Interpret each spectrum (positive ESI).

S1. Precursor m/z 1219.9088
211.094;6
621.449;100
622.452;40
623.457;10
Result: Not annotated. Elutes at 11.7 min.

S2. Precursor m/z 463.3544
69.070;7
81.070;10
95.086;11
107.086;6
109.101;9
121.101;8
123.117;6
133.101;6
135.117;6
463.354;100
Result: Ion formula C30H48NaO2+; adduct and structure open. Elutes at 11.5 min.
Annotated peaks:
  463.354 C30H48NaO2+ precursor
  109.101 C8H13+
  107.086 C8H11+
  95.086 C7H11+
  81.070 C6H9+
  69.070 C5H9+

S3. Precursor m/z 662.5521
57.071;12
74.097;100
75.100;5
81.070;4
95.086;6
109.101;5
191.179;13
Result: Unknown. Elutes at 11.6 min.

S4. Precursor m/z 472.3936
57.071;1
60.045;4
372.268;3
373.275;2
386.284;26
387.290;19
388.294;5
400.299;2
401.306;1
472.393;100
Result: Unassigned. Elutes at 11.3 min.

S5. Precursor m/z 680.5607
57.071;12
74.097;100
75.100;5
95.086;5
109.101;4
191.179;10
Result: Unknown. Elutes at 11.2 min.

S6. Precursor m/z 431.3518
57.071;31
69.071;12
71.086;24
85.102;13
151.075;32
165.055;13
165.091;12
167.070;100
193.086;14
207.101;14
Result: Ion formula C28H47O3+; adduct and structure open. Likely class: Prenol lipids. Elutes at 11.6 min.
Annotated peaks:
  207.101 C12H15O3+
  193.086 C11H13O3+
  167.070 C9H11O3+
  165.091 C10H13O2+
  165.055 C9H9O3+
  151.075 C9H11O2+
  85.102 C6H13+
  71.086 C5H11+
  69.071 C5H9+
  57.071 C4H9+

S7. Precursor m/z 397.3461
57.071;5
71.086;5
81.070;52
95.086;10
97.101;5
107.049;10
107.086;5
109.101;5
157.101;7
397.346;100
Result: Ion formula C28H45O+; adduct and structure open. Likely class: Steroids and steroid derivatives. Elutes at 11.4 min.
Annotated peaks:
  397.346 C28H45O+ precursor
  109.101 C8H13+
  107.086 C8H11+
  107.049 C7H7O+
  97.101 C7H13+
  95.086 C7H11+
  81.070 C6H9+
  71.086 C5H11+
  57.071 C4H9+

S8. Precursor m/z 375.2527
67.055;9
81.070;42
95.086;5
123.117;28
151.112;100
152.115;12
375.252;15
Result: Ion formula C23H35O4+; adduct and structure open. Elutes at 11.4 min.
Annotated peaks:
  375.252 C23H35O4+ precursor
  151.112 C10H15O+
  95.086 C7H11+
  81.070 C6H9+
  67.055 C5H7+

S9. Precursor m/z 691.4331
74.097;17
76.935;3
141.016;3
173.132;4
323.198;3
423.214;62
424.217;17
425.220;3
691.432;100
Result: Unknown. Elutes at 11.1 min.

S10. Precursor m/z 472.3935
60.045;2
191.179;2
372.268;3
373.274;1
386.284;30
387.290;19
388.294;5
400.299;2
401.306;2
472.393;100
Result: Unknown. Elutes at 11.2 min.

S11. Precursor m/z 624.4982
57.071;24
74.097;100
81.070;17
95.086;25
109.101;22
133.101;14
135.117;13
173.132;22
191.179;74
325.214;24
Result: Ion formula C40H66NO4+; adduct and structure open. Elutes at 11.4 min.
Annotated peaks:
  191.179 C14H23+
  109.101 C8H13+
  95.086 C7H11+
  81.070 C6H9+
  57.071 C4H9+

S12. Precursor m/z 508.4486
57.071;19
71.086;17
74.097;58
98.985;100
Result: No annotation. Elutes at 11.2 min.

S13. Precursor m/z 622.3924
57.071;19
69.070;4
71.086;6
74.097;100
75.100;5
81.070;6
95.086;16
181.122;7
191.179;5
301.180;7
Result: No confident match or formula. Elutes at 11.5 min.

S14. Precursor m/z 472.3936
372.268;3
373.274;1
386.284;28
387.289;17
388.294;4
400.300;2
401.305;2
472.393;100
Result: No annotation. Elutes at 11.1 min.

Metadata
Source given for the study: environmental samples
Instrument: Q Exactive HF
Preparation in this study: Soil extracts analysed by LC-MS/MS on a Q Exactive HF in positive mode.
Sample: method: positive mode LC-MS/MS, Q Exactive HF; material: forest soil; setting: forest
Study: Tuebingen Forest Soil Meta-Metabolome
